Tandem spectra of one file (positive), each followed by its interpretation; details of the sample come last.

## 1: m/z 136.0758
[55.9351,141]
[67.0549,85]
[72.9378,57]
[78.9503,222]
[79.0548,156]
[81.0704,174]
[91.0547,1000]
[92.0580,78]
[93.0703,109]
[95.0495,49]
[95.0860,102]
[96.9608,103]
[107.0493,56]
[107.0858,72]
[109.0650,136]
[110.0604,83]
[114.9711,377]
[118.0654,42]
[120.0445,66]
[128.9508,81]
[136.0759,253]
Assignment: The ion is C8H10NO+. (p = 0.96). tR 112 s.

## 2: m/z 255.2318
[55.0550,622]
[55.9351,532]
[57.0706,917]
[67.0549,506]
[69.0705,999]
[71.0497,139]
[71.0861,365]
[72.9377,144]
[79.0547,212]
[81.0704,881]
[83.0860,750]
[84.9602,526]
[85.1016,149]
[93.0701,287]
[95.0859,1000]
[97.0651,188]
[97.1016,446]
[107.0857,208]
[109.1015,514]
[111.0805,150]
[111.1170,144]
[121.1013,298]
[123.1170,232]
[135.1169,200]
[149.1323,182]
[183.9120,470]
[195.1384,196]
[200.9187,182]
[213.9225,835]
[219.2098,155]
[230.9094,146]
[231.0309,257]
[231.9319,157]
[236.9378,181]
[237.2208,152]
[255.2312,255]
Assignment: The ion is C16H31O2+. (p = 1.00). tR 114 s.

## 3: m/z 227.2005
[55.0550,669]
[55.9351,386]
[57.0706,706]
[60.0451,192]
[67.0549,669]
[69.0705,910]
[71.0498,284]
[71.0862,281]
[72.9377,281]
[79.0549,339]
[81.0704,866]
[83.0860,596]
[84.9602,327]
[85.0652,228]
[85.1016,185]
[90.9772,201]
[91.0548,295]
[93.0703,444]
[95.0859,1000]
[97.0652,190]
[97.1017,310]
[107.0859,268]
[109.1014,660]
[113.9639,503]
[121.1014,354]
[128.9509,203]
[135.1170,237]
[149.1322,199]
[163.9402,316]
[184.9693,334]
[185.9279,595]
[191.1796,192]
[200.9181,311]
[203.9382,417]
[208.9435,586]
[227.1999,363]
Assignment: Ion C14H27O2+, likely [M+H]+ of C14H26O2; structure open. (p = 0.94). tR 114 s.

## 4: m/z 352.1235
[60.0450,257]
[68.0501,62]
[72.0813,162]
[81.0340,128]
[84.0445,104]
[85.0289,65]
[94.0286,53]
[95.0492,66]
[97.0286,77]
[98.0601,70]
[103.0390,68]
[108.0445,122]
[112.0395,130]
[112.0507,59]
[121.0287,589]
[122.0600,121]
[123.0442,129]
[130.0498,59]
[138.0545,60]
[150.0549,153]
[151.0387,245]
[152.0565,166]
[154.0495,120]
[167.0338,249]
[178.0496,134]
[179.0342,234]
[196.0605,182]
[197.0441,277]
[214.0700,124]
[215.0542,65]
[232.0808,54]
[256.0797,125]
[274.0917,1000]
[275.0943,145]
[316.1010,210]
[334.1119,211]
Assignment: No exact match. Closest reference: Aceneuramic acid, CC(=O)NC(C(O)CC(=O)C(=O)O)C(O)C(O)C(O)CO ([M+H]+ 310.1133), shifted by +42.0106 (+C2H2O). Likely C13H21NO10, observed as [M+H]+. The link is tentative. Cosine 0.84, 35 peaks. tR 115 s.

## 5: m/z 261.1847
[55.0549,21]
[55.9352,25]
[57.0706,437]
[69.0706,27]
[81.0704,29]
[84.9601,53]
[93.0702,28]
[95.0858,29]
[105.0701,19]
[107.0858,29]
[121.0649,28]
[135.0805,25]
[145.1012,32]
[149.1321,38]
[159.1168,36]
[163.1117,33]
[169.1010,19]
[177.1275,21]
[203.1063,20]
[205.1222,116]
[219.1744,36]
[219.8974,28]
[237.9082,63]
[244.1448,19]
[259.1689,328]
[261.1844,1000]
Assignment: Ion C17H25O2+, likely [M+H]+ of C17H24O2; structure open. (p = 0.95). tR 119 s.

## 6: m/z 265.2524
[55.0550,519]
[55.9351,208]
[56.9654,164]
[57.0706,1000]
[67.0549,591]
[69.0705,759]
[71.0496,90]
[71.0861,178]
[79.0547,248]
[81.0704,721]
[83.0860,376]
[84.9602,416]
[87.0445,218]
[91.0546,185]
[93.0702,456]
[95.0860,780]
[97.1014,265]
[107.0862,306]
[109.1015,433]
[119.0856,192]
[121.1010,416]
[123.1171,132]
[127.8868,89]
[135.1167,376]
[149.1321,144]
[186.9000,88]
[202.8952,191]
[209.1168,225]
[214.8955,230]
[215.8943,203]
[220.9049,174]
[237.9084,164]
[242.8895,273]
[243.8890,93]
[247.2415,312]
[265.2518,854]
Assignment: The ion is C18H33O+. Class: Fatty Acyls. (p = 1.00). tR 121 s.

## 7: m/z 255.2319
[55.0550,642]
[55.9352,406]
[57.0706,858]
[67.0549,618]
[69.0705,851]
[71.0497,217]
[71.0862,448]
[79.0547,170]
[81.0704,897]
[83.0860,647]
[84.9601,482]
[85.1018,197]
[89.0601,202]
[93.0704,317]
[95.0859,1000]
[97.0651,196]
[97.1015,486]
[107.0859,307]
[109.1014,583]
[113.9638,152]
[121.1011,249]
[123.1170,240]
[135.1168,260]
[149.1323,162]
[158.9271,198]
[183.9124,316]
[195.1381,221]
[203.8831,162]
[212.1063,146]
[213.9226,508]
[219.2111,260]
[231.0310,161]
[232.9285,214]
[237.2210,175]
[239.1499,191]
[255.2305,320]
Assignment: The ion is C16H31O2+. (p = 1.00). tR 125 s.

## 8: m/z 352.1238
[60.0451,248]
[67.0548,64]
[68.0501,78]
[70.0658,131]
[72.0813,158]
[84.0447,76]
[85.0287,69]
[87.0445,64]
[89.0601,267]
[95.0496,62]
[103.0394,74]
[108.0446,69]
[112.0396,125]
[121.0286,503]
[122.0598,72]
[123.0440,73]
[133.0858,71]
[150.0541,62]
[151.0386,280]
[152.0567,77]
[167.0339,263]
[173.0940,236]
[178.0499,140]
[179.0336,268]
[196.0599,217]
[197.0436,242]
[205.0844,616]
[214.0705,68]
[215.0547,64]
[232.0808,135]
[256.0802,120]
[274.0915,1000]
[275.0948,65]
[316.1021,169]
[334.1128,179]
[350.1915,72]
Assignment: Ion C13H22NO10+, likely [M+H]+ of C13H21NO10; structure open. (p = 1.00). tR 139 s.

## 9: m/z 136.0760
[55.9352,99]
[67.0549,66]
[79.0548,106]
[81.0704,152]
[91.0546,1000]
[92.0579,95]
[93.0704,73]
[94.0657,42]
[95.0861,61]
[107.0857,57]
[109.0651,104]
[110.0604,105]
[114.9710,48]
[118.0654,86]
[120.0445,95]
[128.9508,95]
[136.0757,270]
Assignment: The ion is C8H10NO+. (p = 1.00). tR 141 s.

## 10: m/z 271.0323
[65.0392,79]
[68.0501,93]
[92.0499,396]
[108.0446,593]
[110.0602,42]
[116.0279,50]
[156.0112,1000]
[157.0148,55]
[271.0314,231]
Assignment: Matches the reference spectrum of sulfamethizole. Formula C9H10N4O2S2, ion [M+H]+, structure Cc1nnc(NS(=O)(=O)c2ccc(N)cc2)s1. Class: Benzenoids > Benzene and substituted derivatives. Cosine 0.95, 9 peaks. tR 142 s.

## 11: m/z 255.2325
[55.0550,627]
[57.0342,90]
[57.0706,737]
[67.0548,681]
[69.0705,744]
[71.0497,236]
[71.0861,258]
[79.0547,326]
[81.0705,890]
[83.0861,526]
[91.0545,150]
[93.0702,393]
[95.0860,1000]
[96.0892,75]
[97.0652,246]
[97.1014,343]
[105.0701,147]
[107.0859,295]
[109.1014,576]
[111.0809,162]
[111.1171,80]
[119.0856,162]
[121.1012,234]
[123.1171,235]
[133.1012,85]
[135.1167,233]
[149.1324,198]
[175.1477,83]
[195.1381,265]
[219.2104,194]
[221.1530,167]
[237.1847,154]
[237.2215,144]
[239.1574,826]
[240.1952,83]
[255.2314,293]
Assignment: The ion is C16H31O2+. (p = 1.00). tR 149 s.

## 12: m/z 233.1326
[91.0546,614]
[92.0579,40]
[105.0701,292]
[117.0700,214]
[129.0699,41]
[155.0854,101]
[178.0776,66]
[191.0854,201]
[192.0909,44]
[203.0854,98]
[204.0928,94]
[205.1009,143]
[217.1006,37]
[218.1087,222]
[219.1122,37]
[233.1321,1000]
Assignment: The ion is C18H17+. May be an in-source fragment. (p = 1.00). tR 150 s.

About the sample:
Sample origin: Mus musculus
Acquired on: Q Exactive
Run type: standard
Method: C8 column, positive mode, Q Exactive
Title: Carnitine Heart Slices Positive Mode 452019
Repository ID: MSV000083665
